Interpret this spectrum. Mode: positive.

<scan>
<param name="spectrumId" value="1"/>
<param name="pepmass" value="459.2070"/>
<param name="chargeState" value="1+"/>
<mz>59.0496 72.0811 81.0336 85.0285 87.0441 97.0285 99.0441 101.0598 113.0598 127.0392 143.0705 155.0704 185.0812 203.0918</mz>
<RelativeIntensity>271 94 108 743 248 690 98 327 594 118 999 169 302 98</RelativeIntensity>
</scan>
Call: Best ion formula, uncertain: C18H35O13+. It comes off at 27 s.
Peaks:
- 203.0918: C9H15O5+
- 185.0812: C9H13O4+
- 155.0704: C8H11O3+
- 143.0705: C7H11O3+
- 127.0392: C6H7O3+
- 113.0598: C6H9O2+
- 101.0598: C5H9O2+
- 99.0441: C5H7O2+
- 97.0285: C5H5O2+
- 87.0441: C4H7O2+
- 85.0285: C4H5O2+
- 81.0336: C5H5O+
- 59.0496: C3H7O+

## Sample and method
Sample origin: Homo sapiens
Acquired on: Q Exactive
Study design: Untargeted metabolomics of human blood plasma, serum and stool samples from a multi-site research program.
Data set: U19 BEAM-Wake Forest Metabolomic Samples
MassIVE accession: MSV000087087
